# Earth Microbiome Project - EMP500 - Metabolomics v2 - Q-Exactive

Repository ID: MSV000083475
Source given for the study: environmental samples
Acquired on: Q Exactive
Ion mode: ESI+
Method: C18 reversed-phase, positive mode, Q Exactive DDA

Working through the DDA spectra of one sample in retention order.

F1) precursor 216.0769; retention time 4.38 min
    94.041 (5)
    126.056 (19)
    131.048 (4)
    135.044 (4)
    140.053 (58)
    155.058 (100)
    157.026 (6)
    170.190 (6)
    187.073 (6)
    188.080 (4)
Unassigned.

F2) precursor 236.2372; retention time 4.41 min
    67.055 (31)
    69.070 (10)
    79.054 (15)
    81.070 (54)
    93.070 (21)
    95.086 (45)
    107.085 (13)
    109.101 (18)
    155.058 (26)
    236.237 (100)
Ion formula C16H30N+; adduct and structure open.
Peak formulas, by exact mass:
- 236.237 = C16H30N+ (precursor)
- 109.101 = C8H13+ (loss of C8H17N)
- 107.085 = C8H11+ (loss of C8H19N)
- 95.086 = C7H11+ (loss of C9H19N)
- 93.070 = C7H9+ (loss of C9H21N)
- 81.070 = C6H9+ (loss of C10H21N)
- 79.054 = C6H7+ (loss of C10H23N)
- 69.070 = C5H9+ (loss of C11H21N)
- 67.055 = C5H7+ (loss of C11H23N)

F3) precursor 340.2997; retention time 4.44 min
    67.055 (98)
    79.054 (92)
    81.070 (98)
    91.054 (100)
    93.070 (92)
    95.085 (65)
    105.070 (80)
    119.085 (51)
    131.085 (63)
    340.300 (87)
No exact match. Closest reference: Conessine, CC1C2CCC3C4CC=C5CC(N(C)C)CCC5(C)C4CCC32CN1C ([M+H]+ 357.3264), shifted by -17.0265 (-H3N). Ion formula C24H38N+. Reads as ammonia lost, in the source or from an ammonium adduct. The scaffold is a hypothesis.
Peak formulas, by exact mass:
- 340.300 = C24H38N+ (precursor)
- 131.085 = C10H11+
- 119.085 = C9H11+
- 105.070 = C8H9+
- 95.085 = C7H11+
- 93.070 = C7H9+
- 91.054 = C7H7+
- 81.070 = C6H9+
- 79.054 = C6H7+
- 67.055 = C5H7+

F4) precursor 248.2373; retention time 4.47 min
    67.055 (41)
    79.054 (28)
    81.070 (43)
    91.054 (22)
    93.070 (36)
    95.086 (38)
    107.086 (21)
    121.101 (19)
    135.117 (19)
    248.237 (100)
Ion formula C17H30N+; adduct and structure open.
Peak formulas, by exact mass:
- 248.237 = C17H30N+ (precursor)
- 135.117 = C10H15+ (loss of C7H15N)
- 107.086 = C8H11+ (loss of C9H19N)
- 95.086 = C7H11+ (loss of C10H19N)
- 93.070 = C7H9+ (loss of C10H21N)
- 91.054 = C7H7+ (loss of C10H23N)
- 81.070 = C6H9+ (loss of C11H21N)
- 79.054 = C6H7+ (loss of C11H23N)
- 67.055 = C5H7+ (loss of C12H23N)

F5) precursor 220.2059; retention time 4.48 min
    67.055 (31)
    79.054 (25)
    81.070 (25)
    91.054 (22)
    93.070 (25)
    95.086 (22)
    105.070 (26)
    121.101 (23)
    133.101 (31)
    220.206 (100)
Ion formula C15H26N+; adduct and structure open.
Peak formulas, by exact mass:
- 220.206 = C15H26N+ (precursor)
- 133.101 = C10H13+ (loss of C5H13N)
- 105.070 = C8H9+ (loss of C7H17N)
- 95.086 = C7H11+ (loss of C8H15N)
- 93.070 = C7H9+ (loss of C8H17N)
- 91.054 = C7H7+ (loss of C8H19N)
- 81.070 = C6H9+ (loss of C9H17N)
- 79.054 = C6H7+ (loss of C9H19N)
- 67.055 = C5H7+ (loss of C10H19N)

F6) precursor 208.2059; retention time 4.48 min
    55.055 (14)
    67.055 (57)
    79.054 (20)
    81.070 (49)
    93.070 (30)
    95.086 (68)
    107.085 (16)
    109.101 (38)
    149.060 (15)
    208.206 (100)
Ion formula C14H26N+; adduct and structure open.
Peak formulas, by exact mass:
- 208.206 = C14H26N+ (precursor)
- 109.101 = C8H13+ (loss of C6H13N)
- 107.085 = C8H11+ (loss of C6H15N)
- 95.086 = C7H11+ (loss of C7H15N)
- 93.070 = C7H9+ (loss of C7H17N)
- 81.070 = C6H9+ (loss of C8H17N)
- 79.054 = C6H7+ (loss of C8H19N)
- 67.055 = C5H7+ (loss of C9H19N)
- 55.055 = C4H7+ (loss of C10H19N)

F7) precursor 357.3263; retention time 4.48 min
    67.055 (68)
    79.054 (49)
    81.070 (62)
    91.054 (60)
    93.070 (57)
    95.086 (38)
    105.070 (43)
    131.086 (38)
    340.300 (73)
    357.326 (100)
Ion C24H41N2+, likely [M+H]+ of C24H40N2; structure open.
Peak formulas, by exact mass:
- 357.326 = C24H41N2+ (precursor)
- 340.300 = C24H38N+ (loss of NH3)
- 131.086 = C10H11+
- 105.070 = C8H9+
- 95.086 = C7H11+
- 93.070 = C7H9+
- 91.054 = C7H7+
- 81.070 = C6H9+
- 79.054 = C6H7+
- 67.055 = C5H7+

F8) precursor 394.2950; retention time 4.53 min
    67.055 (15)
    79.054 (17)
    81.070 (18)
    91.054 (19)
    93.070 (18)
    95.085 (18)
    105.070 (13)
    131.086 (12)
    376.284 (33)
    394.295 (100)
Ion formula C23H40NO4+; adduct and structure open.
Peak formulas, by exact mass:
- 394.295 = C23H40NO4+ (precursor)
- 376.284 = C23H38NO3+ (loss of H2O)
- 131.086 = C10H11+
- 105.070 = C8H9+
- 95.085 = C7H11+
- 93.070 = C7H9+
- 91.054 = C7H7+
- 81.070 = C6H9+
- 79.054 = C6H7+
- 67.055 = C5H7+

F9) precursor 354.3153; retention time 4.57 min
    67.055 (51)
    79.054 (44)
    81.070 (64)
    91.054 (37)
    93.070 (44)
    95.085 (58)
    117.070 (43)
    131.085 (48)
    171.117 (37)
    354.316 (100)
Level 4: C25H40N+.
Peak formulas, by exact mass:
- 354.316 = C25H40N+ (precursor)
- 171.117 = C13H15+ (loss of C12H25N)
- 131.085 = C10H11+
- 117.070 = C9H9+
- 95.085 = C7H11+
- 93.070 = C7H9+
- 91.054 = C7H7+
- 81.070 = C6H9+
- 79.054 = C6H7+
- 67.055 = C5H7+

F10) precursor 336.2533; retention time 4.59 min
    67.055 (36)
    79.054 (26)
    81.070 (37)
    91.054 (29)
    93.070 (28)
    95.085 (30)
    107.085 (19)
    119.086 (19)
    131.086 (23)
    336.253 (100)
Ion formula C20H34NO3+; adduct and structure open.
Peak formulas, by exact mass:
- 336.253 = C20H34NO3+ (precursor)
- 131.086 = C10H11+
- 119.086 = C9H11+
- 107.085 = C8H11+
- 95.085 = C7H11+
- 93.070 = C7H9+
- 91.054 = C7H7+
- 81.070 = C6H9+
- 79.054 = C6H7+
- 67.055 = C5H7+

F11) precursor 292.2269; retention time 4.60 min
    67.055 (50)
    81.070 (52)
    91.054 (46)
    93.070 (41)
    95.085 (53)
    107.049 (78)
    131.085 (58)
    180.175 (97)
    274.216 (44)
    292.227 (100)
Ion formula C18H30NO2+; adduct and structure open.
Peak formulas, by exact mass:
- 292.227 = C18H30NO2+ (precursor)
- 274.216 = C18H28NO+ (loss of H2O)
- 180.175 = C12H22N+ (loss of C6H8O2)
- 131.085 = C10H11+ (loss of C8H19NO2)
- 107.049 = C7H7O+ (loss of C11H23NO)
- 95.085 = C7H11+ (loss of C11H19NO2)
- 93.070 = C7H9+ (loss of C11H21NO2)
- 91.054 = C7H7+
- 81.070 = C6H9+
- 67.055 = C5H7+

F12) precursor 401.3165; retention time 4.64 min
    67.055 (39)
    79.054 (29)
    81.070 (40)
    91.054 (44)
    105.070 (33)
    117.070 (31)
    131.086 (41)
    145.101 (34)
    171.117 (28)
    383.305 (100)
Ion formula probably C25H41N2O2+.
Peak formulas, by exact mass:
- 383.305 = C25H39N2O+ (loss of H2O)
- 171.117 = C13H15+
- 145.101 = C11H13+
- 131.086 = C10H11+
- 117.070 = C9H9+
- 105.070 = C8H9+
- 91.054 = C7H7+
- 81.070 = C6H9+
- 79.054 = C6H7+
- 67.055 = C5H7+

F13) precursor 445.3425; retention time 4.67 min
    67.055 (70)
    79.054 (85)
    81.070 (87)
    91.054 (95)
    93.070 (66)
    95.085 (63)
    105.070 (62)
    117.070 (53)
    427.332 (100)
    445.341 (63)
Ion formula C27H45N2O3+; adduct and structure open.
Peak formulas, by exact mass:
- 445.341 = C27H45N2O3+ (precursor)
- 427.332 = C27H43N2O2+ (loss of H2O)
- 117.070 = C9H9+
- 105.070 = C8H9+
- 95.085 = C7H11+
- 93.070 = C7H9+
- 91.054 = C7H7+
- 81.070 = C6H9+
- 79.054 = C6H7+
- 67.055 = C5H7+

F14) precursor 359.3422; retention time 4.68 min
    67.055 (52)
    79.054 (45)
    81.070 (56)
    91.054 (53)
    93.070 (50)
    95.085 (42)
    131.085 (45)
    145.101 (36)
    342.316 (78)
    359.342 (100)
Ion C24H43N2+, likely [M+H]+ of C24H42N2; structure open.
Peak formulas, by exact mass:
- 359.342 = C24H43N2+ (precursor)
- 342.316 = C24H40N+ (loss of NH3)
- 145.101 = C11H13+
- 131.085 = C10H11+
- 95.085 = C7H11+
- 93.070 = C7H9+
- 91.054 = C7H7+
- 81.070 = C6H9+
- 79.054 = C6H7+
- 67.055 = C5H7+

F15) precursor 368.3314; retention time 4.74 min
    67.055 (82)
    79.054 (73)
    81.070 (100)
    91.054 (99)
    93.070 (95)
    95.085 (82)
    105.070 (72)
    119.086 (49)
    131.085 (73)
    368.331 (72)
Ion formula probably C26H42N+.
Peak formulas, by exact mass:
- 368.331 = C26H42N+ (precursor)
- 131.085 = C10H11+
- 119.086 = C9H11+
- 105.070 = C8H9+
- 95.085 = C7H11+
- 93.070 = C7H9+
- 91.054 = C7H7+
- 81.070 = C6H9+
- 79.054 = C6H7+
- 67.055 = C5H7+

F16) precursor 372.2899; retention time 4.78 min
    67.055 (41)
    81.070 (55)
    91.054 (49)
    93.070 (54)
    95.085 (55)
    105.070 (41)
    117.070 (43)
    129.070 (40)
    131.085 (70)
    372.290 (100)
Ion formula C24H38NO2+; adduct and structure open.
Peak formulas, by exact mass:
- 372.290 = C24H38NO2+ (precursor)
- 131.085 = C10H11+
- 129.070 = C10H9+
- 117.070 = C9H9+
- 105.070 = C8H9+
- 95.085 = C7H11+
- 93.070 = C7H9+
- 91.054 = C7H7+
- 81.070 = C6H9+
- 67.055 = C5H7+

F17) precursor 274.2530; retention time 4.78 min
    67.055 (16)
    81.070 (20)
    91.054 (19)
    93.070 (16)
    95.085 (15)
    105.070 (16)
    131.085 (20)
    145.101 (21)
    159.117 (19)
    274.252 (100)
Ion formula C19H32N+; adduct and structure open.
Peak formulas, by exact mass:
- 274.252 = C19H32N+ (precursor)
- 159.117 = C12H15+ (loss of C7H17N)
- 145.101 = C11H13+ (loss of C8H19N)
- 131.085 = C10H11+ (loss of C9H21N)
- 105.070 = C8H9+ (loss of C11H23N)
- 95.085 = C7H11+ (loss of C12H21N)
- 93.070 = C7H9+ (loss of C12H23N)
- 91.054 = C7H7+ (loss of C12H25N)
- 81.070 = C6H9+ (loss of C13H23N)
- 67.055 = C5H7+
Ranked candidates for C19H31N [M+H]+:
- nonadeca-4,7,10,13,16-pentaen-1-amine, CCC=CCC=CCC=CCC=CCC=CCCCN (41%)
- CCCCCC=CC1(C=CCCCCN)C=CCC=C1 (6%)
- other (53%)

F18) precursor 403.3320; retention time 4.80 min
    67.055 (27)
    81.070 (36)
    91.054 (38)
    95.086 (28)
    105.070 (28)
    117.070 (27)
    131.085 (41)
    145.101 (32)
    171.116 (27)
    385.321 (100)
Ion formula probably C25H43N2O2+. This ion alone may not settle the call.
Peak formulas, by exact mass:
- 385.321 = C25H41N2O+ (loss of H2O)
- 171.116 = C13H15+
- 145.101 = C11H13+
- 131.085 = C10H11+
- 117.070 = C9H9+
- 105.070 = C8H9+
- 95.086 = C7H11+
- 91.054 = C7H7+
- 81.070 = C6H9+
- 67.055 = C5H7+

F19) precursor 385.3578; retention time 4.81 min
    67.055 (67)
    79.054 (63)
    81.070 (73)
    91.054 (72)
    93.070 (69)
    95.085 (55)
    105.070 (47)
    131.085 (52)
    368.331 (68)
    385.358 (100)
Ion C26H45N2+, likely [M+H]+ of C26H44N2; structure open.
Peak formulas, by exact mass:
- 385.358 = C26H45N2+ (precursor)
- 368.331 = C26H42N+ (loss of NH3)
- 131.085 = C10H11+
- 105.070 = C8H9+
- 95.085 = C7H11+
- 93.070 = C7H9+
- 91.054 = C7H7+
- 81.070 = C6H9+
- 79.054 = C6H7+
- 67.055 = C5H7+

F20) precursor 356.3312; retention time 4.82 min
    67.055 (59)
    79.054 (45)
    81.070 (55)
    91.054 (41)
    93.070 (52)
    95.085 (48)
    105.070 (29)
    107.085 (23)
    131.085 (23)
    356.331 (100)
Ion formula probably C25H42N+.
Peak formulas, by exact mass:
- 356.331 = C25H42N+ (precursor)
- 131.085 = C10H11+
- 107.085 = C8H11+
- 105.070 = C8H9+
- 95.085 = C7H11+
- 93.070 = C7H9+
- 91.054 = C7H7+
- 81.070 = C6H9+
- 79.054 = C6H7+
- 67.055 = C5H7+

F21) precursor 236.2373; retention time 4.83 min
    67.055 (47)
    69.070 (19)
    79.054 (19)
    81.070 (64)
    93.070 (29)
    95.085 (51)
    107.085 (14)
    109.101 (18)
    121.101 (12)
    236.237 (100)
Ion formula C16H30N+; adduct and structure open.
Peak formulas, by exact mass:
- 236.237 = C16H30N+ (precursor)
- 109.101 = C8H13+ (loss of C8H17N)
- 107.085 = C8H11+ (loss of C8H19N)
- 95.085 = C7H11+ (loss of C9H19N)
- 93.070 = C7H9+ (loss of C9H21N)
- 81.070 = C6H9+ (loss of C10H21N)
- 79.054 = C6H7+ (loss of C10H23N)
- 69.070 = C5H9+ (loss of C11H21N)
- 67.055 = C5H7+ (loss of C11H23N)

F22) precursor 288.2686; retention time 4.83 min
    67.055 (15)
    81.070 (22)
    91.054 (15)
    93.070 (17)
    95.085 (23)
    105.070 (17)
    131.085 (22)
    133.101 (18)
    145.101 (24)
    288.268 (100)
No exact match. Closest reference: FA 20:3 ([M+H-H2O]+ 289.2526), shifted by -0.9840 (+HN -O). That gives C20H34N+. Most simply O replaced by NH (such as acid to amide), position undetermined. Treat the relationship as a lead only.
Peak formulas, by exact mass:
- 288.268 = C20H34N+ (precursor)
- 145.101 = C11H13+ (loss of C9H21N)
- 133.101 = C10H13+ (loss of C10H21N)
- 131.085 = C10H11+ (loss of C10H23N)
- 105.070 = C8H9+ (loss of C12H25N)
- 95.085 = C7H11+ (loss of C13H23N)
- 93.070 = C7H9+ (loss of C13H25N)
- 91.054 = C7H7+ (loss of C13H27N)
- 81.070 = C6H9+
- 67.055 = C5H7+

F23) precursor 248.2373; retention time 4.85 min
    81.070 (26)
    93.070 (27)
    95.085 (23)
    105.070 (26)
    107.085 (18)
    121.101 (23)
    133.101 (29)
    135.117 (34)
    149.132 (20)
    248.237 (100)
Ion formula C17H30N+; adduct and structure open.
Peak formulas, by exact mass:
- 248.237 = C17H30N+ (precursor)
- 149.132 = C11H17+ (loss of C6H13N)
- 135.117 = C10H15+ (loss of C7H15N)
- 133.101 = C10H13+ (loss of C7H17N)
- 107.085 = C8H11+ (loss of C9H19N)
- 105.070 = C8H9+ (loss of C9H21N)
- 95.085 = C7H11+ (loss of C10H19N)
- 93.070 = C7H9+ (loss of C10H21N)
- 81.070 = C6H9+ (loss of C11H21N)

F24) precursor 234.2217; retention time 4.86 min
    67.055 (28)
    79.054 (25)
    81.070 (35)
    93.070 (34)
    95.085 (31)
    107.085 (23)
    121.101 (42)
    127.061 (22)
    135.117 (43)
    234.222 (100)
Ion formula C16H28N+; adduct and structure open.
Peak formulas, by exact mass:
- 234.222 = C16H28N+ (precursor)
- 135.117 = C10H15+ (loss of C6H13N)
- 107.085 = C8H11+ (loss of C8H17N)
- 95.085 = C7H11+ (loss of C9H17N)
- 93.070 = C7H9+ (loss of C9H19N)
- 81.070 = C6H9+ (loss of C10H19N)
- 79.054 = C6H7+ (loss of C10H21N)
- 67.055 = C5H7+ (loss of C11H21N)

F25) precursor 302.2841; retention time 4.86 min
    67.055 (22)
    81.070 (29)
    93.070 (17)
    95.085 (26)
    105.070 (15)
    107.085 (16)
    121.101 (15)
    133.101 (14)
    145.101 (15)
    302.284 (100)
Ion formula C21H36N+; adduct and structure open.
Peak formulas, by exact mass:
- 302.284 = C21H36N+ (precursor)
- 145.101 = C11H13+ (loss of C10H23N)
- 133.101 = C10H13+ (loss of C11H23N)
- 107.085 = C8H11+ (loss of C13H25N)
- 105.070 = C8H9+ (loss of C13H27N)
- 95.085 = C7H11+
- 93.070 = C7H9+
- 81.070 = C6H9+
- 67.055 = C5H7+

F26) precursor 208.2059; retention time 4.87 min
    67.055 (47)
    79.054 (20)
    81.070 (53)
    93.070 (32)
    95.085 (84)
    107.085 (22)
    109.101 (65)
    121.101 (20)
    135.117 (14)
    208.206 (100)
Ion C14H26N+, likely [M+H]+ of C14H25N; structure open.
Peak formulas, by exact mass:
- 208.206 = C14H26N+ (precursor)
- 135.117 = C10H15+ (loss of C4H11N)
- 109.101 = C8H13+ (loss of C6H13N)
- 107.085 = C8H11+ (loss of C6H15N)
- 95.085 = C7H11+ (loss of C7H15N)
- 93.070 = C7H9+ (loss of C7H17N)
- 81.070 = C6H9+ (loss of C8H17N)
- 79.054 = C6H7+ (loss of C8H19N)
- 67.055 = C5H7+ (loss of C9H19N)

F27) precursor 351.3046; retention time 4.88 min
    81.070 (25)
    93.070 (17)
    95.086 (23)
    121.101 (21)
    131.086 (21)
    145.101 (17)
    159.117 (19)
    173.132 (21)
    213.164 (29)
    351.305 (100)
Ion formula probably C26H39+.
Peak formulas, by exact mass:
- 351.305 = C26H39+ (precursor)
- 213.164 = C16H21+ (loss of C10H18)
- 173.132 = C13H17+ (loss of C13H22)
- 159.117 = C12H15+ (loss of C14H24)
- 145.101 = C11H13+
- 131.086 = C10H11+
- 95.086 = C7H11+
- 93.070 = C7H9+
- 81.070 = C6H9+

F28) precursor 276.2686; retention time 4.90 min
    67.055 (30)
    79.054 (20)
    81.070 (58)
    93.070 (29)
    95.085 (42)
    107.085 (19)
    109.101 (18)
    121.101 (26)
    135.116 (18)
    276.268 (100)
Ion formula C19H34N+; adduct and structure open.
Peak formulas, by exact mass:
- 276.268 = C19H34N+ (precursor)
- 135.116 = C10H15+ (loss of C9H19N)
- 109.101 = C8H13+ (loss of C11H21N)
- 107.085 = C8H11+ (loss of C11H23N)
- 95.085 = C7H11+ (loss of C12H23N)
- 93.070 = C7H9+ (loss of C12H25N)
- 81.070 = C6H9+ (loss of C13H25N)
- 79.054 = C6H7+ (loss of C13H27N)
- 67.055 = C5H7+

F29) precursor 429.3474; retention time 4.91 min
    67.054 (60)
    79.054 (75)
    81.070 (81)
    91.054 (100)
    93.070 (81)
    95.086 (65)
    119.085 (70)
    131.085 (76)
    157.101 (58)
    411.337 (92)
Ion C27H45N2O2+; neutral C27H44N2O2, RDBE 7; structure open.
Peak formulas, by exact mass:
- 411.337 = C27H43N2O+ (loss of H2O)
- 157.101 = C12H13+
- 131.085 = C10H11+
- 119.085 = C9H11+
- 95.086 = C7H11+
- 93.070 = C7H9+
- 91.054 = C7H7+
- 81.070 = C6H9+
- 79.054 = C6H7+
- 67.054 = C5H7+

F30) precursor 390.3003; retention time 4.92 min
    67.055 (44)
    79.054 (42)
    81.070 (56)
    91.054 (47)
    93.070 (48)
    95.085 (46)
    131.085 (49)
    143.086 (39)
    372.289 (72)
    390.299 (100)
Ion formula C24H40NO3+; adduct and structure open.
Peak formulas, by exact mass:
- 390.299 = C24H40NO3+ (precursor)
- 372.289 = C24H38NO2+ (loss of H2O)
- 143.086 = C11H11+
- 131.085 = C10H11+
- 95.085 = C7H11+
- 93.070 = C7H9+
- 91.054 = C7H7+
- 81.070 = C6H9+
- 79.054 = C6H7+
- 67.055 = C5H7+

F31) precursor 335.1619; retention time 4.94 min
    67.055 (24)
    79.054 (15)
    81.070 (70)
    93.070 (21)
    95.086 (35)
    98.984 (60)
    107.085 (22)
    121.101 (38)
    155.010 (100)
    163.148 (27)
Ion formula C20H24NaO3+; adduct and structure open. This ion alone may not settle the call.
Peak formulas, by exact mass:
- 163.148 = C12H19+ (loss of C8H5NaO3)
- 107.085 = C8H11+
- 95.086 = C7H11+
- 93.070 = C7H9+
- 81.070 = C6H9+
- 79.054 = C6H7+
- 67.055 = C5H7+

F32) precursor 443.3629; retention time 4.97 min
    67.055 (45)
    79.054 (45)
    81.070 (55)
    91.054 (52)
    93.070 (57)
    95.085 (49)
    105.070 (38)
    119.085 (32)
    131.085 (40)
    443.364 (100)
Ion formula probably C28H47N2O2+.
Peak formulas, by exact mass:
- 443.364 = C28H47N2O2+ (precursor)
- 131.085 = C10H11+
- 119.085 = C9H11+
- 105.070 = C8H9+
- 95.085 = C7H11+
- 93.070 = C7H9+
- 91.054 = C7H7+
- 81.070 = C6H9+
- 79.054 = C6H7+
- 67.055 = C5H7+

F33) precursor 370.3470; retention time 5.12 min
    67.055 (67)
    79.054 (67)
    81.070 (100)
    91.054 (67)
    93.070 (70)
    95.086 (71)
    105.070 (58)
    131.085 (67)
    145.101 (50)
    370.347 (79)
Ion formula C26H44N+; adduct and structure open. This ion alone may not settle the call.
Peak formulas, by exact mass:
- 370.347 = C26H44N+ (precursor)
- 145.101 = C11H13+
- 131.085 = C10H11+
- 105.070 = C8H9+
- 95.086 = C7H11+
- 93.070 = C7H9+
- 91.054 = C7H7+
- 81.070 = C6H9+
- 79.054 = C6H7+
- 67.055 = C5H7+

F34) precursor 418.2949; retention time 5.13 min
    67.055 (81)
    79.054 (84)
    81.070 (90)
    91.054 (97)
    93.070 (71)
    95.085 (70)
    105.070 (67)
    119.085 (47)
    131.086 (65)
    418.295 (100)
Ion formula C25H40NO4+; adduct and structure open.
Peak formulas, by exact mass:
- 418.295 = C25H40NO4+ (precursor)
- 131.086 = C10H11+
- 119.085 = C9H11+
- 105.070 = C8H9+
- 95.085 = C7H11+
- 93.070 = C7H9+
- 91.054 = C7H7+
- 81.070 = C6H9+
- 79.054 = C6H7+
- 67.055 = C5H7+

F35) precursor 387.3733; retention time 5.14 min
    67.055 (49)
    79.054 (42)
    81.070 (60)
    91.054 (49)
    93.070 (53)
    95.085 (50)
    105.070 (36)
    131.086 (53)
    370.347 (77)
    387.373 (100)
Ion C26H47N2+, likely [M+H]+ of C26H46N2; structure open.
Peak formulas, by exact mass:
- 387.373 = C26H47N2+ (precursor)
- 370.347 = C26H44N+ (loss of NH3)
- 131.086 = C10H11+
- 105.070 = C8H9+
- 95.085 = C7H11+
- 93.070 = C7H9+
- 91.054 = C7H7+
- 81.070 = C6H9+
- 79.054 = C6H7+
- 67.055 = C5H7+
Ranked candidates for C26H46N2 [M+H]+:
- NCCCCC=CCC=CCC=CCC=CCC=CCCCCCCCCN (in silico) (13%)
- other (87%)

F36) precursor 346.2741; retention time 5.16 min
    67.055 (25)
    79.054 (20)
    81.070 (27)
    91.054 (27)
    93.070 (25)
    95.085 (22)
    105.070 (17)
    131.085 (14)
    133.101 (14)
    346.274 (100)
Ion formula C22H36NO2+; adduct and structure open.
Peak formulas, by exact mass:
- 346.274 = C22H36NO2+ (precursor)
- 133.101 = C10H13+
- 131.085 = C10H11+
- 105.070 = C8H9+
- 95.085 = C7H11+
- 93.070 = C7H9+
- 91.054 = C7H7+
- 81.070 = C6H9+
- 79.054 = C6H7+
- 67.055 = C5H7+

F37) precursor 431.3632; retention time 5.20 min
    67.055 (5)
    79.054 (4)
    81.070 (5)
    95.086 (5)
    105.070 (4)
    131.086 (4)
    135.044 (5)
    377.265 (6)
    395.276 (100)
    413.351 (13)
No annotation.

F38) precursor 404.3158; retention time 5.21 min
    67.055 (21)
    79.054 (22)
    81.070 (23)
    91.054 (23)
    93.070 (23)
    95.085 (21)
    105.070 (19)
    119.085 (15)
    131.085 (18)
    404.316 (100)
Ion formula C25H42NO3+; adduct and structure open.
Peak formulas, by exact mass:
- 404.316 = C25H42NO3+ (precursor)
- 131.085 = C10H11+
- 119.085 = C9H11+
- 105.070 = C8H9+
- 95.085 = C7H11+
- 93.070 = C7H9+
- 91.054 = C7H7+
- 81.070 = C6H9+
- 79.054 = C6H7+
- 67.055 = C5H7+
